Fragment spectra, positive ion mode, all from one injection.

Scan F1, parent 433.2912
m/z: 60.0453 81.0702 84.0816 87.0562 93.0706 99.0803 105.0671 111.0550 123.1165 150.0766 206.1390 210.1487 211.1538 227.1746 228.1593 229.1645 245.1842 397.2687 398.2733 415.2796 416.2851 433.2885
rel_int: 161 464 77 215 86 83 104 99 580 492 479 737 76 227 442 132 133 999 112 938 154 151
assignment: [C2H6NO+] [C6H9+] [C5H10N+] [C3H7N2O+] [C7H9+] [C6H11O+] - [C5H7N2O+] [C9H15+] [C5H12NO4+] [C9H20NO4+] [C12H20NO2+] - [C12H23N2O2+] [C12H22NO3+] - - [C21H37N2O5+ loss of 2 H2O] - [C21H39N2O6+ loss of H2O] - [precursor]
Which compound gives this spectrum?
Ion formula C21H41N2O7+; adduct and structure open. Observed at 7.6 min.

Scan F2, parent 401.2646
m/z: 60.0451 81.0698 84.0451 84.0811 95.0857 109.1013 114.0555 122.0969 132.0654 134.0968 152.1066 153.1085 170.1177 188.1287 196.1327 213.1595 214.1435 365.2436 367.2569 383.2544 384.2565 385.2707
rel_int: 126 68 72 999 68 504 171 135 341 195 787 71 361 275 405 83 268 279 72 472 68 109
assignment: [C2H6NO+] [C6H9+] [C4H6NO+] [C5H10N+] [C7H11+] [C8H13+] [C5H8NO2+] [C8H12N+] [C5H10NO3+] [C9H12N+] [C9H14NO+] - [C9H16NO2+] [C9H18NO3+] [C11H18NO2+] [C11H21N2O2+] [C11H20NO3+] [C20H33N2O4+ loss of 2 H2O] - [C20H35N2O5+ loss of H2O] - -
What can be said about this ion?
C20H37N2O6+; most likely C20H36N2O6 as [M+H]+. No structure assigned. Observed at 7.4 min.
Structure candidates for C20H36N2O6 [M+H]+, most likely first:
  C=C(C)CC(NC(=O)C(CO)NC(=O)CCCCC(C)C)C(O)C1(CO)CO1 (in silico): 0.19
  other: 0.81

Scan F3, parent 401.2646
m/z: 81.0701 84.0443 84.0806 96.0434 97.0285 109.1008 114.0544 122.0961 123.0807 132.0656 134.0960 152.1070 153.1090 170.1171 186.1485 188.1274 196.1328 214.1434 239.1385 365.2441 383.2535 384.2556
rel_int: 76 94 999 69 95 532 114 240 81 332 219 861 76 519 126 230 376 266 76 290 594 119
assignment: [C6H9+] [C4H6NO+] [C5H10N+] [C5H6NO+] [C5H5O2+] [C8H13+] [C5H8NO2+] [C8H12N+] [C8H11O+] [C5H10NO3+] [C9H12N+] [C9H14NO+] - [C9H16NO2+] [C10H20NO2+] [C9H18NO3+] [C11H18NO2+] [C11H20NO3+] [C12H19N2O3+] [C20H33N2O4+ loss of 2 H2O] [C20H35N2O5+ loss of H2O] -
Annotation?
C20H37N2O6+; most likely C20H36N2O6 as [M+H]+. No structure assigned. Observed at 7.4 min.
Structure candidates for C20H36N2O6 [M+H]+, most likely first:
  C=C(C)CC(NC(=O)C(CO)NC(=O)CCCCC(C)C)C(O)C1(CO)CO1 (in silico): 0.19
  other: 0.81

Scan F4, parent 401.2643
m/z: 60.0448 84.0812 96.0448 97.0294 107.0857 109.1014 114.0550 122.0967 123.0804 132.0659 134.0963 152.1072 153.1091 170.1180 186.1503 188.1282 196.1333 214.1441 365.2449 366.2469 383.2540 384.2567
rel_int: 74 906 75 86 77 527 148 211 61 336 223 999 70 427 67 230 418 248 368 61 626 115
assignment: [C2H6NO+] [C5H10N+] [C5H6NO+] - [C8H11+] [C8H13+] [C5H8NO2+] [C8H12N+] [C8H11O+] [C5H10NO3+] [C9H12N+] [C9H14NO+] - [C9H16NO2+] - [C9H18NO3+] [C11H18NO2+] [C11H20NO3+] [C20H33N2O4+ loss of 2 H2O] - [C20H35N2O5+ loss of H2O] -
Identity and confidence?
C20H37N2O6+; most likely C20H36N2O6 as [M+H]+. No structure assigned. Observed at 7.4 min.
Structure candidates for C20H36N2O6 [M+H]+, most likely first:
  C=C(C)CC(NC(=O)C(CO)NC(=O)CCCCC(C)C)C(O)C1(CO)CO1 (in silico): 0.19
  other: 0.81

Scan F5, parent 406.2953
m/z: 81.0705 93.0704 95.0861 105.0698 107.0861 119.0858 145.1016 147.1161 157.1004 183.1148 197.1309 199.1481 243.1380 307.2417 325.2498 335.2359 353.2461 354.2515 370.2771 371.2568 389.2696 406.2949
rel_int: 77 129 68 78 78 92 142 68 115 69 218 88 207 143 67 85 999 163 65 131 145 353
assignment: [C6H9+] [C7H9+] [C7H11+] [C8H9+] [C8H11+] [C9H11+] [C11H13+] [C11H15+] [C12H13+] - - [C15H19+] - [C23H31+ loss of CH9NO4] - [C24H31O+ loss of H9NO3] [C24H33O2+ loss of 2 H2O + NH3] - - [C24H35O3+ loss of H2O + NH3] [C24H37O4+ loss of NH3] [precursor]
What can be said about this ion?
Ion formula C24H40NO4+; adduct and structure open. Observed at 7.3 min.

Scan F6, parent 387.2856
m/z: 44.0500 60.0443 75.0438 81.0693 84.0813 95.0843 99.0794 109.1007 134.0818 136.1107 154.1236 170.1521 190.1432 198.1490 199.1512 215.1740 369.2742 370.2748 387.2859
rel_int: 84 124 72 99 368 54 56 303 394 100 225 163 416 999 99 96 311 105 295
assignment: [C2H6N+] [C2H6NO+] [C3H7O2+] [C6H9+] [C5H10N+] - - [C8H13+] [C5H12NO3+] - [C9H16NO+] - [C9H20NO3+] [C11H20NO2+] - - [C20H37N2O4+ loss of H2O] - [precursor]
What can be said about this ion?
C20H39N2O5+; most likely C20H38N2O5 as [M+H]+. No structure assigned. Observed at 7.6 min.

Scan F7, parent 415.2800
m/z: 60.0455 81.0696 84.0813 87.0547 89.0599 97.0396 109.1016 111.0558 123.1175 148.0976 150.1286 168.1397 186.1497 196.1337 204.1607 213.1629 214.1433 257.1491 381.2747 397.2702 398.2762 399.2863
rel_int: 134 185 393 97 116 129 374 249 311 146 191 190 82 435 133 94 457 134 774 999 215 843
assignment: - [C6H9+] [C5H10N+] [C3H7N2O+] - [C4H5N2O+] [C8H13+] [C5H7N2O+] [C9H15+] [C6H14NO3+] [C10H16N+] - [C10H20NO2+] [C11H18NO2+] - [C16H21+] [C11H20NO3+] [C12H21N2O4+] - [C21H37N2O5+ loss of H2O] - -
Annotation?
Ion formula C21H39N2O6+; adduct and structure open. Observed at 7.6 min.

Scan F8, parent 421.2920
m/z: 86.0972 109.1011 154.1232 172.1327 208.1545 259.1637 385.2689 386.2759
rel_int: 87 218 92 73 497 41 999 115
assignment: [C5H12N+] [C8H13+] [C9H16NO+] [C9H18NO2+] [C9H22NO4+] - [C20H37N2O5+ loss of 2 H2O] -
What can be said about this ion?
C20H41N2O7+; most likely C20H40N2O7 as [M+H]+. No structure assigned. Observed at 7.4 min.

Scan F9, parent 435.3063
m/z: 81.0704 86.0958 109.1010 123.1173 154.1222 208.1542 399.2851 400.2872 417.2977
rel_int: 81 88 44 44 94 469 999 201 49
assignment: [C6H9+] [C5H12N+] [C8H13+] [C9H15+] [C9H16NO+] [C9H22NO4+] [C21H39N2O5+ loss of 2 H2O] - [C21H41N2O6+ loss of H2O]
Annotation?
C21H43N2O7+; most likely C21H42N2O7 as [M+H]+. No structure assigned. Observed at 7.8 min.

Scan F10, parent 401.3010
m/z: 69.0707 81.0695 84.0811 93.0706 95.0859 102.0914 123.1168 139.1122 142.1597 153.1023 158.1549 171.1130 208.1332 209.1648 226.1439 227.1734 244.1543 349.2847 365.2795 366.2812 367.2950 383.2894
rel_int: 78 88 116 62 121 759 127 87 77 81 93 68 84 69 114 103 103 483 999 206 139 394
assignment: [C5H9+] [C6H9+] [C5H10N+] [C7H9+] [C7H11+] [C5H12NO+] [C9H15+] [C9H15O+] [C9H20N+] [C8H13N2O+] [C9H20NO+] [C8H15N2O2+] [C12H18NO2+] [C12H21N2O+] [C12H20NO3+] - [C12H22NO4+] - [C21H37N2O3+ loss of 2 H2O] - - [C21H39N2O4+ loss of H2O]
Annotation?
C21H41N2O5+; most likely C21H40N2O5 as [M+H]+. No structure assigned. Observed at 7.3 min.

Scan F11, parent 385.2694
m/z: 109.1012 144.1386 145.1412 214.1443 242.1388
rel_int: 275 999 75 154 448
assignment: [C8H13+] [C8H18NO+] - [C11H20NO3+] [C12H20NO4+]
What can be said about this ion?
C20H37N2O5+; most likely C20H36N2O5 as [M+H]+. No structure assigned. Observed at 7.2 min.

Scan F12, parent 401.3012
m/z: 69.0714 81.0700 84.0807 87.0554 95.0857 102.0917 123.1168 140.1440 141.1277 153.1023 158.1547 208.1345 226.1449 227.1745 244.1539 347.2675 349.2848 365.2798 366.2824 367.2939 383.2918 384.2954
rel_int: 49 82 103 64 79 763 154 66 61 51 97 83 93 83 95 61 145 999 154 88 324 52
assignment: - [C6H9+] [C5H10N+] [C3H7N2O+] [C7H11+] [C5H12NO+] [C9H15+] [C9H18N+] [C9H17O+] [C8H13N2O+] [C9H20NO+] - - [C12H23N2O2+] [C12H22NO4+] - - [C21H37N2O3+ loss of 2 H2O] - - [C21H39N2O4+ loss of H2O] -
What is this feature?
C21H41N2O5+; most likely C21H40N2O5 as [M+H]+. No structure assigned. Observed at 7.3 min.

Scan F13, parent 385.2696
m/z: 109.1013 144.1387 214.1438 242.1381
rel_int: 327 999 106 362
assignment: [C8H13+] [C8H18NO+] [C11H20NO3+] [C12H20NO4+]
Best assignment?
C20H37N2O5+; most likely C20H36N2O5 as [M+H]+. No structure assigned. Class: Carboxylic acids and derivatives. Observed at 7.2 min.

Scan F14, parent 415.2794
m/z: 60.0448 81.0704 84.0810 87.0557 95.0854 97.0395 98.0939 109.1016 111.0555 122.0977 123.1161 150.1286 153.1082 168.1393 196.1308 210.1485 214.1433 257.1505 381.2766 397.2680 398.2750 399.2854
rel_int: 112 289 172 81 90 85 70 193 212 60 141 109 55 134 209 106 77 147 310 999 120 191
assignment: [C2H6NO+] [C6H9+] [C5H10N+] [C3H7N2O+] [C7H11+] [C4H5N2O+] - [C8H13+] [C5H7N2O+] - [C9H15+] [C10H16N+] - - - [C12H20NO2+] [C11H20NO3+] [C12H21N2O4+] - [C21H37N2O5+ loss of H2O] - -
Identity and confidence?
Ion formula C21H39N2O6+; adduct and structure open. Observed at 7.6 min.

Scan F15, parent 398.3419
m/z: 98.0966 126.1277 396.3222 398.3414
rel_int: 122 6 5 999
assignment: [C6H12N+] [C8H16N+] - [precursor]
What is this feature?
Ion formula C27H44NO+; adduct and structure open. Observed at 7.8 min.

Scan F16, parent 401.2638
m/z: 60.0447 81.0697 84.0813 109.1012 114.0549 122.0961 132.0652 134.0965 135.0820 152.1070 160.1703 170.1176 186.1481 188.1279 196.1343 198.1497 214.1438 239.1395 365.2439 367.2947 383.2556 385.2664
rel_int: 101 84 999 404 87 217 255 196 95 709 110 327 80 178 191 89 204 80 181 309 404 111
assignment: [C2H6NO+] [C6H9+] [C5H10N+] [C8H13+] [C5H8NO2+] [C8H12N+] [C5H10NO3+] [C9H12N+] - [C9H14NO+] [C9H22NO+] [C9H16NO2+] [C10H20NO2+] [C9H18NO3+] - [C11H20NO2+] [C11H20NO3+] [C12H19N2O3+] [C20H33N2O4+ loss of 2 H2O] - [C20H35N2O5+ loss of H2O] -
Annotation?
C20H37N2O6+; most likely C20H36N2O6 as [M+H]+. No structure assigned. Observed at 7.4 min.
Structure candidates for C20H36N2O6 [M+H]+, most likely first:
  C=C(C)CC(NC(=O)C(CO)NC(=O)CCCCC(C)C)C(O)C1(CO)CO1 (in silico): 0.19
  other: 0.81

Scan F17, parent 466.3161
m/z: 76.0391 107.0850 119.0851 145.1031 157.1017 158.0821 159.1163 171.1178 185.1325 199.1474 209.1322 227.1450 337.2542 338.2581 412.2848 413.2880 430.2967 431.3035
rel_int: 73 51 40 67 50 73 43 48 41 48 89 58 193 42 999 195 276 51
assignment: [C2H6NO2+] [C8H11+] [C9H11+] - [C12H13+] [C7H12NO3+ (piece *C(C)CCC(=O)NCC(=O)O)] [C12H15+] [C13H15+] [C14H17+] [C15H19+] [C16H17+] - [C24H33O+] - [C26H38NO3+ loss of 3 H2O] - [C26H40NO4+ loss of 2 H2O] -
Annotation?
Putatively glycocholic acid (C26H43NO6, [M+H]+): CC(CCC(=O)NCC(=O)O)C1CCC2C3C(O)CC4CC(O)CCC4(C)C3CC(O)C12C. Observed at 7.8 min.

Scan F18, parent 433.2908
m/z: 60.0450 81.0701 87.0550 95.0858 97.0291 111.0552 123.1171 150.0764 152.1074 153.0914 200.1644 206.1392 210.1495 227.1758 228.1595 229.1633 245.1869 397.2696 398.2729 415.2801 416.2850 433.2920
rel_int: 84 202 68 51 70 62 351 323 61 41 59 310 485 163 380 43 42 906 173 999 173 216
assignment: [C2H6NO+] [C6H9+] [C3H7N2O+] [C7H11+] [C5H5O2+] [C5H7N2O+] [C9H15+] [C5H12NO4+] [C9H14NO+] [C9H13O2+] [C11H22NO2+] [C9H20NO4+] [C12H20NO2+] [C12H23N2O2+] [C12H22NO3+] - [C12H25N2O3+] [C21H37N2O5+ loss of 2 H2O] - [C21H39N2O6+ loss of H2O] - [precursor]
What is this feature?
Ion formula C21H41N2O7+; adduct and structure open. Observed at 7.6 min.

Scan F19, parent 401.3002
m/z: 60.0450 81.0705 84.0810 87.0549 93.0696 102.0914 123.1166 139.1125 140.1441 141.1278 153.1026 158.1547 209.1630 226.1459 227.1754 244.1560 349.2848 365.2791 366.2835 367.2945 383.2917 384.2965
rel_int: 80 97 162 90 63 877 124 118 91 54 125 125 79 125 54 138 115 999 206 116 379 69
assignment: [C2H6NO+] [C6H9+] [C5H10N+] [C3H7N2O+] [C7H9+] [C5H12NO+] [C9H15+] [C9H15O+] [C9H18N+] [C9H17O+] [C8H13N2O+] [C9H20NO+] - - [C12H23N2O2+] - - [C21H37N2O3+ loss of 2 H2O] - - [C21H39N2O4+ loss of H2O] -
Identity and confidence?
C21H41N2O5+; most likely C21H40N2O5 as [M+H]+. No structure assigned. Observed at 7.3 min.

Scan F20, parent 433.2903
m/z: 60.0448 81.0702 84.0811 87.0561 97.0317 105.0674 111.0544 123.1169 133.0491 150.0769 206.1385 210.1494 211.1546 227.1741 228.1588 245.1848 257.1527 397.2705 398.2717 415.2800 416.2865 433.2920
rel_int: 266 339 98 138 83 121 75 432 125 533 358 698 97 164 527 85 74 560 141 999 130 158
assignment: [C2H6NO+] [C6H9+] [C5H10N+] [C3H7N2O+] - - [C5H7N2O+] [C9H15+] [C5H9O4+] [C5H12NO4+] [C9H20NO4+] [C12H20NO2+] - - [C12H22NO3+] [C12H25N2O3+] - [C21H37N2O5+ loss of 2 H2O] - [C21H39N2O6+ loss of H2O] - [precursor]
What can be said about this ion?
Ion formula C21H41N2O7+; adduct and structure open. Observed at 7.6 min.

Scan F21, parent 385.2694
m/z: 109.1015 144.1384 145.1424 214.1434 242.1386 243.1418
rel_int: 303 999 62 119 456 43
assignment: [C8H13+] [C8H18NO+] - [C11H20NO3+] [C12H20NO4+] -
Annotation?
C20H37N2O5+; most likely C20H36N2O5 as [M+H]+. No structure assigned. Class: Carboxylic acids and derivatives. Observed at 7.2 min.

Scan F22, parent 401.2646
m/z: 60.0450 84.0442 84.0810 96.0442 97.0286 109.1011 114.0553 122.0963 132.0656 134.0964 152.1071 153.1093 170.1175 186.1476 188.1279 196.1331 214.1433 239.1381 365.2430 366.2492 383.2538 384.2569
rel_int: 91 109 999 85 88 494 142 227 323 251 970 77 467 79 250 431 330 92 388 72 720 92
assignment: [C2H6NO+] [C4H6NO+] [C5H10N+] [C5H6NO+] [C5H5O2+] [C8H13+] [C5H8NO2+] [C8H12N+] [C5H10NO3+] [C9H12N+] [C9H14NO+] - [C9H16NO2+] - [C9H18NO3+] [C11H18NO2+] [C11H20NO3+] [C12H19N2O3+] [C20H33N2O4+ loss of 2 H2O] - [C20H35N2O5+ loss of H2O] -
Best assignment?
C20H37N2O6+; most likely C20H36N2O6 as [M+H]+. No structure assigned. Observed at 7.4 min.
Structure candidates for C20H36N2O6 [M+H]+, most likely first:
  C=C(C)CC(NC(=O)C(CO)NC(=O)CCCCC(C)C)C(O)C1(CO)CO1 (in silico): 0.19
  other: 0.81

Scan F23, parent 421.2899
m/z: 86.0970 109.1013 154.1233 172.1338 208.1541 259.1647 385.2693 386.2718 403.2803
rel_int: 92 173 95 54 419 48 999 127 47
assignment: [C5H12N+] [C8H13+] [C9H16NO+] [C9H18NO2+] [C9H22NO4+] [C12H23N2O4+] [C20H37N2O5+ loss of 2 H2O] - [C20H39N2O6+ loss of H2O]
What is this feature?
C20H41N2O7+; most likely C20H40N2O7 as [M+H]+. No structure assigned. Observed at 7.4 min.

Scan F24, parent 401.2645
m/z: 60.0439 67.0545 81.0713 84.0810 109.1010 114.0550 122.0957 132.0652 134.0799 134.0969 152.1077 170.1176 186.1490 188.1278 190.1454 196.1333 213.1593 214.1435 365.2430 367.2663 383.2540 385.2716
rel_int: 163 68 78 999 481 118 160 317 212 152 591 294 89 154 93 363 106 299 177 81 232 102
assignment: [C2H6NO+] [C5H7+] - [C5H10N+] [C8H13+] [C5H8NO2+] [C8H12N+] [C5H10NO3+] - [C9H12N+] [C9H14NO+] [C9H16NO2+] [C10H20NO2+] [C9H18NO3+] - [C11H18NO2+] [C11H21N2O2+] [C11H20NO3+] [C20H33N2O4+ loss of 2 H2O] - [C20H35N2O5+ loss of H2O] -
Best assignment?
C20H37N2O6+; most likely C20H36N2O6 as [M+H]+. No structure assigned. Observed at 7.5 min.
Structure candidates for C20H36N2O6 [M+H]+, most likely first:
  C=C(C)CC(NC(=O)C(CO)NC(=O)CCCCC(C)C)C(O)C1(CO)CO1 (in silico): 0.19
  other: 0.81

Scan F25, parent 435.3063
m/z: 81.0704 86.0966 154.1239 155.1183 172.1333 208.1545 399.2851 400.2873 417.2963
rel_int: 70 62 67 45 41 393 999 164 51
assignment: [C6H9+] [C5H12N+] - [C8H15N2O+] [C9H18NO2+] [C9H22NO4+] [C21H39N2O5+ loss of 2 H2O] - [C21H41N2O6+ loss of H2O]
Which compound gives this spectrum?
C21H43N2O7+; most likely C21H42N2O7 as [M+H]+. No structure assigned. Observed at 7.9 min.

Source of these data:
Sample origin: Streptomyces sp. BRA-346
MS platform: ESI-qQTOF Impact II
Run details: extract: ethyl acetate crude extract; method: positive mode UPLC-MS/MS; medium: A1
Project: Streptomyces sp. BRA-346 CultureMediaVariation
